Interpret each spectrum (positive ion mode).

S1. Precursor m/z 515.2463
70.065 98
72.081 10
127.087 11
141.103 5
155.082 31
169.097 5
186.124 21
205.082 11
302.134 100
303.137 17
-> Ion C21H35N6O9+, likely [M+H]+ of C21H34N6O9; structure open. Elutes at 0.8 min.
Fragment ions: 70.065: C4H8N+ | 72.081: C4H10N+ | 127.087: C6H11N2O+ | 141.103: C7H13N2O+ | 155.082: C7H11N2O2+ | 169.097: C8H13N2O2+ | 186.124: C8H16N3O2+ | 302.134: C12H20N3O6+
Structure candidates for C21H34N6O9 [M+H]+, most likely first: 0.21 CC(C)C(NC(=O)C(N)CC(N)=O)C(=O)N1CCCC1C(=O)NCC(=O)NC(CCC(=O)O)C(=O)O (in silico) | 0.79 something else

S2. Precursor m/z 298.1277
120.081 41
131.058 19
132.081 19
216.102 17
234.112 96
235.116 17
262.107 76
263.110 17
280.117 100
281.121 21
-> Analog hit: a known compound | O=CC(NC(Cc1ccccc1)C(=O)O)C(O)C(O)C(O)CO | [M+H]+ | delta -30.0106 | -CH2O. Ion C14H20NO6+, neutral C14H19NO6. Treat the relationship as a lead only. Elutes at 0.8 min.
Fragment ions: 120.081: C8H10N+ | 132.081: C9H10N+ | 216.102: C13H14NO2+ loss of CH6O4 | 234.112: C13H16NO3+ loss of CH2O2 + H2O | 262.107: C14H16NO4+ loss of 2 H2O | 280.117: C14H18NO5+ loss of H2O

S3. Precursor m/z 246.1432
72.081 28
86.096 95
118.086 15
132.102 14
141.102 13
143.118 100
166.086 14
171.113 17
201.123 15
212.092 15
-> Ion C10H20N3O4+, likely [M+H]+ of C10H19N3O4; structure open. Elutes at 0.6 min.
Fragment ions: 72.081: C4H10N+ | 86.096: C5H12N+ | 118.086: C5H12NO2+ | 132.102: C6H14NO2+ | 141.102: C7H13N2O+ | 143.118: C7H15N2O+ | 166.086: C9H12NO2+ loss of CH8N2O2 | 171.113: C8H15N2O2+ loss of C2H5NO2 | 201.123: C9H17N2O3+ loss of CH3NO

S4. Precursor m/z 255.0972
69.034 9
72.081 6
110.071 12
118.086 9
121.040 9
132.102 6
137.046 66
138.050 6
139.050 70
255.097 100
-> Composition C11H15N2O5+; not identified further. Elutes at 0.4 min.
Fragment ions: 69.034: C4H5O+ | 72.081: C4H10N+ | 118.086: C5H12NO2+ | 121.040: C6H5N2O+ | 139.050: C6H7N2O2+ | 255.097: precursor

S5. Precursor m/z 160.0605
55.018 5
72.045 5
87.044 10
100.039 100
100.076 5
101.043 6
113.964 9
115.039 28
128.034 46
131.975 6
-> Ion C6H10NO4+, likely [M+H]+ of C6H9NO4; structure open. Elutes at 0.8 min.
Fragment ions: 55.018: C3H3O+ | 72.045: C3H6NO+ loss of C3H4O3 | 87.044: C4H7O2+ loss of C2H3NO2 | 100.039: C4H6NO2+ loss of C2H4O2 | 115.039: C5H7O3+ loss of CH3NO | 128.034: C5H6NO3+ loss of CH4O
Structure candidates for C6H9NO4 [M+H]+, most likely first: 0.17 COC(=O)CCC(=O)C(N)=O (in silico) | 0.83 something else

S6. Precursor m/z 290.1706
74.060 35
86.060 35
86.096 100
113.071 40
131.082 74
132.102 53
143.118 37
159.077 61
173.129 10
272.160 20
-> Ion C12H24N3O5+, likely [M+H]+ of C12H23N3O5; structure open. Elutes at 0.8 min.
Fragment ions: 74.060: C3H8NO+ | 86.060: C4H8NO+ | 86.096: C5H12N+ | 113.071: C5H9N2O+ | 131.082: C5H11N2O2+ | 132.102: C6H14NO2+ | 143.118: C7H15N2O+ | 159.077: C6H11N2O3+ | 173.129: C8H17N2O2+ | 272.160: C12H22N3O4+ loss of H2O
Structure candidates for C12H23N3O5 [M+H]+, most likely first: 0.12 Gly-Thr-Leu, CC(C)CC(NC(=O)C(NC(=O)CN)C(C)O)C(=O)O | 0.03 Ser-Ala-Leu, CC(C)CC(NC(=O)C(C)NC(=O)C(N)CO)C(=O)O | 0.85 something else

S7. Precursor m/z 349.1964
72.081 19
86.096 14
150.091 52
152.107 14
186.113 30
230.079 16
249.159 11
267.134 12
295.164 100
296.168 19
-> Ion C15H29N2O7+, likely [M+H]+ of C15H28N2O7; structure open. Elutes at 0.6 min.
Fragment ions: 72.081: C4H10N+ | 86.096: C5H12N+ | 150.091: C9H12NO+ | 152.107: C9H14NO+ | 186.113: C9H16NO3+ | 230.079: C10H14O6+• | 249.159: C14H21N2O2+ | 267.134: C13H19N2O4+ loss of C2H10O3 | 295.164: C15H23N2O4+ loss of 3 H2O

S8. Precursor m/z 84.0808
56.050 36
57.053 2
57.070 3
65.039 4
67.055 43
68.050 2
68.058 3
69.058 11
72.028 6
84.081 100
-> Composition C5H10N+; not identified further. Elutes at 0.3 min.
Fragment ions: 56.050: C3H6N+ loss of C2H4 | 57.070: C4H9+ loss of HCN | 67.055: C5H7+ loss of NH3 | 68.050: C4H6N+ loss of CH4 | 84.081: precursor

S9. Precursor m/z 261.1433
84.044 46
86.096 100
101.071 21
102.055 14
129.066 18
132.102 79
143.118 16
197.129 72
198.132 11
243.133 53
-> Ion C11H21N2O5+, likely [M+H]+ of C11H20N2O5; structure open. Likely class: Carboxylic acids and derivatives. Elutes at 0.9 min.
Fragment ions: 84.044: C4H6NO+ | 86.096: C5H12N+ | 101.071: C4H9N2O+ | 102.055: C4H8NO2+ | 129.066: C5H9N2O2+ | 132.102: C6H14NO2+ | 143.118: C7H15N2O+ | 197.129: C10H17N2O2+ loss of CH2O2 + H2O | 243.133: C11H19N2O4+ loss of H2O
Structure candidates for C11H20N2O5 [M+H]+, most likely first: 0.19 Glu-Leu, CC(C)CC(NC(=O)C(N)CCC(=O)O)C(=O)O | 0.10 glutamylisoleucine, CCC(C)C(NC(=O)C(N)CCC(=O)O)C(=O)O | 0.71 something else

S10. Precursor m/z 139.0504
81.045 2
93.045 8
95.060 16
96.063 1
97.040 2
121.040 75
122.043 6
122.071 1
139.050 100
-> C6H6N2O2, seen as [M+H]+. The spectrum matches Urocanic acid, O=C(O)C=Cc1c[nH]cn1 (MSI level 2). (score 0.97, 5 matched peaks) May be an in-source fragment of S4. Elutes at 0.3 min.
Fragment ions: 93.045: C5H5N2+ loss of CH2O2 | 95.060: C5H7N2+ loss of CO2 | 97.040: C4H5N2O+ loss of C2H2O | 121.040: C6H5N2O+ loss of H2O | 139.050: precursor

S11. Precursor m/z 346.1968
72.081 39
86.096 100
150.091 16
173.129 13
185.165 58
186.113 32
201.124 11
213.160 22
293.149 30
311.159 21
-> Ion C15H28N3O6+, likely [M+H]+ of C15H27N3O6; structure open. Likely class: Polypeptides. Elutes at 0.7 min.
Fragment ions: 72.081: C4H10N+ | 86.096: C5H12N+ | 150.091: C9H12NO+ | 173.129: C8H17N2O2+ | 185.165: C10H21N2O+ | 186.113: C9H16NO3+ | 201.124: C9H17N2O3+ | 213.160: C11H21N2O2+ | 293.149: C15H21N2O4+ loss of 2 H2O + NH3 | 311.159: C15H23N2O5+ loss of H2O + NH3
Structure candidates for C15H27N3O6 [M+H]+, most likely first: 0.07 Val-Leu-Asp, CC(C)CC(NC(=O)C(N)C(C)C)C(=O)NC(CC(=O)O)C(=O)O | 0.04 Val-Ile-Asp, CCC(C)C(NC(=O)C(N)C(C)C)C(=O)NC(CC(=O)O)C(=O)O | 0.89 something else

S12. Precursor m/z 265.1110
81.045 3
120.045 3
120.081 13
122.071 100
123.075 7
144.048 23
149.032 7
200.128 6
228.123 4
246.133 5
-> Composition C12H17N4OS+; not identified further. Elutes at 0.6 min.
Fragment ions: 120.081: C8H10N+ | 122.071: C6H8N3+ | 144.048: C6H10NOS+

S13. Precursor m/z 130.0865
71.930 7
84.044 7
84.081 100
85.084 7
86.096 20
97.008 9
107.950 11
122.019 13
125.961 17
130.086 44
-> Composition C6H12NO2+; not identified further. Elutes at 0.3 min.
Fragment ions: 84.044: C4H6NO+ loss of C2H6O | 84.081: C5H10N+ loss of CH2O2 | 86.096: C5H12N+ loss of CO2 | 130.086: precursor

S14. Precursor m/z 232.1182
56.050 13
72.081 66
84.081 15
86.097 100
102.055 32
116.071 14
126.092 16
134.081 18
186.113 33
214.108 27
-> Ion C10H18NO5+, likely [M+H]+ of C10H17NO5; structure open. Likely class: Carboxylic acids and derivatives. Elutes at 0.5 min.
Fragment ions: 56.050: C3H6N+ | 72.081: C4H10N+ | 84.081: C5H10N+ | 86.097: C5H12N+ | 102.055: C4H8NO2+ | 116.071: C5H10NO2+ | 126.092: C7H12NO+ | 134.081: C5H12NO3+ loss of C5H6O2 | 186.113: C9H16NO3+ loss of CH2O2 | 214.108: C10H16NO4+ loss of H2O
Structure candidates for C10H17NO5 [M+H]+, most likely first: 0.09 CCC(C)C(=O)C(=O)NC(C(=O)O)C(C)O (in silico) | 0.03 CC(C)CC(=O)C(=O)NC(C(=O)O)C(C)O (in silico) | 0.88 something else

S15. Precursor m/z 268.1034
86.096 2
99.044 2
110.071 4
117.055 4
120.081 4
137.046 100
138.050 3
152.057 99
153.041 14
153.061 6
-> Ion C10H14N5O4+, likely [M+H]+ of C10H13N5O4; structure open. Elutes at 0.5 min.
Fragment ions: 110.071: C5H8N3+ | 117.055: C5H9O3+ | 120.081: C8H10N+ | 137.046: C5H5N4O+ | 152.057: C5H6N5O+ | 153.041: C5H5N4O2+
Structure candidates for C10H13N5O4 [M+H]+, most likely first: 0.14 2'-Deoxyguanosine, N=c1nc(O)c2ncn(C3CC(O)C(CO)O3)c2[nH]1 | 0.86 something else

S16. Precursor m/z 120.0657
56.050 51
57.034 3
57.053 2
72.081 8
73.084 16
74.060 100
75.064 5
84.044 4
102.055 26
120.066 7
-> Ion C4H10NO3+, likely [M+H]+ of C4H9NO3; structure open. Elutes at 0.3 min.
Fragment ions: 56.050: C3H6N+ loss of CH2O2 + H2O | 74.060: C3H8NO+ loss of CH2O2 | 102.055: C4H8NO2+ loss of H2O | 120.066: precursor
Structure candidates for C4H9NO3 [M+H]+, most likely first: 0.16 threonine, CC(O)C(N)C(=O)O | 0.84 something else

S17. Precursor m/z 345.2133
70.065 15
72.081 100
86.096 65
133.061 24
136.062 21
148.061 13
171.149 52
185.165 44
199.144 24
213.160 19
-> Ion C15H29N4O5+, likely [M+H]+ of C15H28N4O5; structure open. Elutes at 0.5 min.
Fragment ions: 70.065: C4H8N+ | 72.081: C4H10N+ | 86.096: C5H12N+ | 133.061: C4H9N2O3+ | 148.061: C5H10NO4+ | 171.149: C9H19N2O+ | 185.165: C10H21N2O+ | 199.144: C10H19N2O2+ | 213.160: C11H21N2O2+

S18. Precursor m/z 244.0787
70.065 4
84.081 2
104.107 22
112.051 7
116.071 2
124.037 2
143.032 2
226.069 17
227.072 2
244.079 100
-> Ion C8H15NNaO6+, likely [M+Na]+ of C8H15NO6; structure open. Elutes at 0.3 min.
Fragment ions: 70.065: C4H8N+ | 84.081: C5H10N+ | 104.107: C5H14NO+ | 116.071: C5H10NO2+ | 124.037: C4H7NNaO2+ | 143.032: C4H8NaO4+ | 226.069: C8H13NNaO5+ loss of H2O | 244.079: precursor
Structure candidates for C8H15NO6 [M+Na]+, most likely first: 0.26 N-Acetyl-D-Mannosamine, CC(=O)NC(C=O)C(O)C(O)C(O)CO | 0.22 N-acetylglucosamine, CC(=O)NC1C(O)OC(CO)C(O)C1O | 0.52 something else

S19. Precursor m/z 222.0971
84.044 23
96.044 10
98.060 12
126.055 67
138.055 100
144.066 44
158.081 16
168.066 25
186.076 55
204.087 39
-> Level 2: N-acetylglucosamine | C8H15NO6 | [M+H]+ | C1(O)OC(CO)C(O)C(O)C1NC(C)=O Ambiguous: N-Acetyl-D-Mannosamine (CC(O)=NC(C=O)C(O)C(O)C(O)CO) fits too. Elutes at 0.4 min.
Fragment ions: 84.044: C4H6NO+ | 96.044: C5H6NO+ | 98.060: C5H8NO+ | 126.055: C6H8NO2+ loss of C2H8O4 | 138.055: C7H8NO2+ loss of CH8O4 | 144.066: C6H10NO3+ loss of C2H6O3 | 168.066: C8H10NO3+ loss of 3 H2O | 186.076: C8H12NO4+ loss of 2 H2O | 204.087: C8H14NO5+ loss of H2O

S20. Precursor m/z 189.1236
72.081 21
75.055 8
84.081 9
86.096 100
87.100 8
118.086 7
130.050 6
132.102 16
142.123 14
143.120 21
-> Ion C8H17N2O3+, likely [M+H]+ of C8H16N2O3; structure open. Elutes at 0.6 min.
Fragment ions: 72.081: C4H10N+ | 75.055: C2H7N2O+ | 84.081: C5H10N+ | 86.096: C5H12N+ | 118.086: C5H12NO2+ loss of C3H5NO | 130.050: C5H8NO3+ loss of C3H9N | 132.102: C6H14NO2+ loss of C2H3NO
Structure candidates for C8H16N2O3 [M+H]+, most likely first: 0.14 Gly-Ile, CCC(C)C(NC(=O)CN)C(=O)O | 0.07 Gly-Leu, CC(C)CC(NC(=O)CN)C(=O)O | 0.79 something else

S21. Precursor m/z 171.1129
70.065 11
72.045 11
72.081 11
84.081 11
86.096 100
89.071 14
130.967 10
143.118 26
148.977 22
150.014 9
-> Composition C8H15N2O2+; not identified further. Elutes at 0.8 min.
Fragment ions: 70.065: C4H8N+ | 72.045: C3H6NO+ loss of C5H9NO | 72.081: C4H10N+ loss of C4H5NO2 | 84.081: C5H10N+ loss of C3H5NO2 | 86.096: C5H12N+ loss of C3H3NO2 | 89.071: C3H9N2O+ loss of C5H6O | 143.118: C7H15N2O+ loss of CO
Structure candidates, most likely first: 0.12 Gly-Ile, CCC(C)C(NC(=O)CN)C(=O)O as [M+H-H2O]+ | 0.08 3-(2-methylpropyl)piperazine-2,5-dione, CC(C)CC1NC(=O)CNC1=O as [M+H]+ | 0.04 2-methyl-5-propan-2-yl-2,5-dihydropyrazine-3,6-diol, CC1N=C(O)C(C(C)C)N=C1O as [M+H]+ | 0.04 CCC(C)C1NC(=O)CNC1=O as [M+H]+ | 0.72 something else

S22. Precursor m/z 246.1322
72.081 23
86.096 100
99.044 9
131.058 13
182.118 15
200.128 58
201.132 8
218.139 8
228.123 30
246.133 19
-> Composition C11H20NO5+; not identified further. Likely class: Carboxylic acids and derivatives. Elutes at 0.5 min.
Fragment ions: 72.081: C4H10N+ | 86.096: C5H12N+ | 99.044: C5H7O2+ | 182.118: C10H16NO2+ loss of CH2O2 + H2O | 200.128: C10H18NO3+ loss of CH2O2 | 218.139: C10H20NO4+ loss of CO | 228.123: C11H18NO4+ loss of H2O | 246.133: precursor

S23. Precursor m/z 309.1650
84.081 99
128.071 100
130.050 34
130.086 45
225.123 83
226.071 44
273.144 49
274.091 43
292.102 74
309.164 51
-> Ion C12H25N2O7+, likely [M+H]+ of C12H24N2O7; structure open. Elutes at 0.3 min.
Fragment ions: 84.081: C5H10N+ | 128.071: C6H10NO2+ | 130.050: C5H8NO3+ | 130.086: C6H12NO2+ | 225.123: C11H17N2O3+ loss of CH8O4 | 273.144: C12H21N2O5+ loss of 2 H2O | 309.164: precursor
Structure candidates for C12H24N2O7 [M+H]+, most likely first: 0.37 fructosyl-lysine, NC(CCCCNCC(=O)C(O)C(O)C(O)CO)C(=O)O | 0.08 NC(CCCCNCC1(O)OCC(O)C(O)C1O)C(=O)O | 0.05 NCCCCC(NCC(=O)C(O)C(O)C(O)CO)C(=O)O | 0.05 e-Fructoselysine, NC(CCCCNCC1(O)OC(CO)C(O)C1O)C(=O)O | 0.04 NCCCCC(NCC1(O)OC(CO)C(O)C1O)C(=O)O | 0.41 something else

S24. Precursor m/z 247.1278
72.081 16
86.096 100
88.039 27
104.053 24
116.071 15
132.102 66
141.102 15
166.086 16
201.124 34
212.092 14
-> [M+H]+, C10H18N2O5, CC(C)CC(NC(=O)C(N)CC(=O)O)C(=O)O, aspartylleucine [level 2] Stereochemistry is not determined. Elutes at 0.8 min.
Fragment ions: 72.081: C4H10N+ | 86.096: C5H12N+ | 88.039: C3H6NO2+ | 116.071: C5H10NO2+ | 132.102: C6H14NO2+ | 141.102: C7H13N2O+ | 166.086: C9H12NO2+ loss of CH7NO3 | 201.124: C9H17N2O3+ loss of CH2O2 | 212.092: C10H14NO4+ loss of H2O + NH3

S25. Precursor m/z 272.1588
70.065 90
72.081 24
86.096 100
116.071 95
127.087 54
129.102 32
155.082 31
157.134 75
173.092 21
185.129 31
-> Ion C12H22N3O4+, likely [M+H]+ of C12H21N3O4; structure open. Elutes at 0.7 min.
Fragment ions: 70.065: C4H8N+ | 72.081: C4H10N+ | 86.096: C5H12N+ | 116.071: C5H10NO2+ | 127.087: C6H11N2O+ | 129.102: C6H13N2O+ | 155.082: C7H11N2O2+ | 157.134: C8H17N2O+ | 173.092: C7H13N2O3+ loss of C5H9NO | 185.129: C9H17N2O2+ loss of C3H5NO2
Structure candidates for C12H21N3O4 [M+H]+, most likely first: 0.14 Gly-Pro-Val, CC(C)C(NC(=O)C1CCCN1C(=O)CN)C(=O)O | 0.86 something else

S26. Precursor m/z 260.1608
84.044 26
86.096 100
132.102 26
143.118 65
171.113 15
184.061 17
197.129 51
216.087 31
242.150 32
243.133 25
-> Ion C11H22N3O4+, likely [M+H]+ of C11H21N3O4; structure open. Elutes at 0.7 min.
Fragment ions: 84.044: C4H6NO+ | 86.096: C5H12N+ | 132.102: C6H14NO2+ | 143.118: C7H15N2O+ | 171.113: C8H15N2O2+ loss of C3H7NO2 | 197.129: C10H17N2O2+ loss of CH5NO2 | 242.150: C11H20N3O3+ loss of H2O | 243.133: C11H19N2O4+ loss of NH3
Structure candidates for C11H21N3O4 [M+H]+, most likely first: 0.13 Gln-Ile, CCC(C)C(NC(=O)C(N)CCC(N)=O)C(=O)O | 0.04 Gln-Leu, CC(C)CC(NC(=O)C(N)CCC(N)=O)C(=O)O | 0.83 something else

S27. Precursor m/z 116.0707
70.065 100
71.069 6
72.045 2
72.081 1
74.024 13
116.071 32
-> Composition C5H10NO2+; not identified further. Likely class: Carboxylic acids and derivatives. May be an in-source fragment. Elutes at 0.3 min.
Fragment ions: 70.065: C4H8N+ loss of CH2O2 | 74.024: C2H4NO2+ loss of C3H6 | 116.071: precursor

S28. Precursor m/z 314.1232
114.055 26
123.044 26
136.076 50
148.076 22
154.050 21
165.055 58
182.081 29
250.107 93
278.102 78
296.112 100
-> Ion C14H20NO7+, likely [M+H]+ of C14H19NO7; structure open. Elutes at 0.4 min.
Fragment ions: 114.055: C5H8NO2+ | 123.044: C7H7O2+ | 136.076: C8H10NO+ | 148.076: C9H10NO+ | 154.050: C7H8NO3+ | 165.055: C9H9O3+ | 182.081: C9H12NO3+ | 250.107: C13H16NO4+ loss of CH2O2 + H2O | 278.102: C14H16NO5+ loss of 2 H2O | 296.112: C14H18NO6+ loss of H2O
Structure candidates for C14H19NO7 [M+H]+, most likely first: 0.13 O=C(O)C(Cc1ccc(O)cc1)NCC1(O)OCC(O)C1O (in silico) | 0.06 O=C(O)C(Cc1ccc(O)cc1)NCC(=O)C(O)C(O)CO (in silico) | 0.81 something else

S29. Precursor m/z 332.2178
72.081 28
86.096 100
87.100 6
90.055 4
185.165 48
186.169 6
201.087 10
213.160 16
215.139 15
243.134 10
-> Ion C15H30N3O5+, likely [M+H]+ of C15H29N3O5; structure open. Elutes at 0.9 min.
Fragment ions: 72.081: C4H10N+ | 86.096: C5H12N+ | 90.055: C3H8NO2+ | 185.165: C10H21N2O+ | 201.087: C8H13N2O4+ | 213.160: C11H21N2O2+ | 215.139: C10H19N2O3+ | 243.134: C11H19N2O4+ loss of C4H11NO
Structure candidates for C15H29N3O5 [M+H]+, most likely first: 0.09 Leu-Val-Thr, CC(C)CC(N)C(=O)NC(C(=O)NC(C(=O)O)C(C)O)C(C)C | 0.05 Val-Leu-Thr, CC(C)CC(NC(=O)C(N)C(C)C)C(=O)NC(C(=O)O)C(C)O | 0.04 Ile-Val-Thr, CCC(C)C(N)C(=O)NC(C(=O)NC(C(=O)O)C(C)O)C(C)C | 0.82 something else

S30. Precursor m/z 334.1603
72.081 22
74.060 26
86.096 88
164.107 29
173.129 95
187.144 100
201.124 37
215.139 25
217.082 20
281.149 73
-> Ion C13H24N3O7+, likely [M+H]+ of C13H23N3O7; structure open. Elutes at 0.6 min.
Fragment ions: 72.081: C4H10N+ | 74.060: C3H8NO+ | 86.096: C5H12N+ | 164.107: C10H14NO+ | 173.129: C8H17N2O2+ | 187.144: C9H19N2O2+ | 201.124: C9H17N2O3+ | 215.139: C10H19N2O3+ | 217.082: C8H13N2O5+

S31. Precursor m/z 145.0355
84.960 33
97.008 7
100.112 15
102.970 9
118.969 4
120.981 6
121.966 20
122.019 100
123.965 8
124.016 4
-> Not annotated. Elutes at 0.2 min.

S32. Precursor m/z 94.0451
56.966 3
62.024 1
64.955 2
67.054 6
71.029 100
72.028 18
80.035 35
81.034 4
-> Unknown. Elutes at 0.2 min.

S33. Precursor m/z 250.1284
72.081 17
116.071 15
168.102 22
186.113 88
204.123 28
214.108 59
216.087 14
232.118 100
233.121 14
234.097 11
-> Ion C10H20NO6+, likely [M+H]+ of C10H19NO6; structure open. Elutes at 0.4 min.
Fragment ions: 72.081: C4H10N+ | 116.071: C5H10NO2+ | 168.102: C9H14NO2+ loss of CH6O4 | 186.113: C9H16NO3+ loss of CH2O2 + H2O | 204.123: C9H18NO4+ loss of CH2O2 | 214.108: C10H16NO4+ loss of 2 H2O | 216.087: C9H14NO5+ loss of CH6O | 232.118: C10H18NO5+ loss of H2O | 234.097: C9H16NO6+ loss of CH4
Structure candidates for C10H19NO6 [M+H]+, most likely first: 0.14 CC(C)C(NCC1(O)OCC(O)C1O)C(=O)O (in silico) | 0.13 CC(C)C(NCC(=O)C(O)C(O)CO)C(=O)O | 0.04 O=C(O)CCCCNCC1(O)OCC(O)C1O | 0.69 something else

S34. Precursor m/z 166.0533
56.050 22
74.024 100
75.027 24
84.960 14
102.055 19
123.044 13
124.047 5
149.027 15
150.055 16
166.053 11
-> Tentative: Methionine sulfoxide (C5H11NO3S, [M+H]+), CS(=O)CCC(N)C(=O)O, or a close isomer. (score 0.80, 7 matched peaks). Elutes at 0.4 min.
Fragment ions: 56.050: C3H6N+ | 74.024: C2H4NO2+ loss of C3H8OS | 102.055: C4H8NO2+ loss of CH4OS | 149.027: C5H9O3S+ loss of NH3 | 166.053: precursor

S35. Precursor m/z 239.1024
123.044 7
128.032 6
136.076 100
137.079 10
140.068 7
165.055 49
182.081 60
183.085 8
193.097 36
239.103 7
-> Neutral formula C11H14N2O4 ([M+H]+); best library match Gly-Tyr, SMILES NCC(=O)NC(Cc1ccc(O)cc1)C(=O)O. Elutes at 0.6 min.
Fragment ions: 123.044: C7H7O2+ | 136.076: C8H10NO+ tyrosine immonium | 165.055: C9H9O3+ (piece *C(Cc1ccc(O)cc1)C(=O)O) | 182.081: C9H12NO3+ (piece *NC(Cc1ccc(O)cc1)C(=O)O) | 193.097: C10H13N2O2+ loss of CH2O2 | 239.103: precursor

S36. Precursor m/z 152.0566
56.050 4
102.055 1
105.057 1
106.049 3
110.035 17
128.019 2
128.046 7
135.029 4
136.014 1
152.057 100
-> Composition C5H6N5O+; not identified further. Elutes at 0.5 min.
Fragment ions: 56.050: C3H6N+ loss of C2N4O | 110.035: C4H4N3O+ loss of CH2N2 | 135.029: C5H3N4O+ loss of NH3 | 152.057: precursor

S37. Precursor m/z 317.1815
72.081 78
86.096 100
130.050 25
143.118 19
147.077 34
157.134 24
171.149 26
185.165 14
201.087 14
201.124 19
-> Ion C13H25N4O5+, likely [M+H]+ of C13H24N4O5; structure open. Elutes at 0.5 min.
Fragment ions: 72.081: C4H10N+ | 86.096: C5H12N+ | 130.050: C5H8NO3+ | 143.118: C7H15N2O+ | 147.077: C5H11N2O3+ | 157.134: C8H17N2O+ | 171.149: C9H19N2O+ | 185.165: C10H21N2O+ | 201.087: C8H13N2O4+ | 201.124: C9H17N2O3+

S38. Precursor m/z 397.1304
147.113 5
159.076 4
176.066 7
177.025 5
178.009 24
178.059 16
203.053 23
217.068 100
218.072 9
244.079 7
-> No annotation. Elutes at 0.4 min.

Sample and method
Species: Mus musculus
Acquired on: Q-Exactive
Preparation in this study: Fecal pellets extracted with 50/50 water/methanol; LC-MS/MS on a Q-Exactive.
Run details: medium: high-fat diet; material: feces; latitude and longitude as deposited: 32.84 N, 117.26 W; genotype: LDLR knockout; treatment: intermittent hypoxia (IHH); cage: 9; setting: In chamber; dose: 4 weeks; time: collection 2; extract: 50/50 water/methanol
Study: Mouse Fecal Metabolites
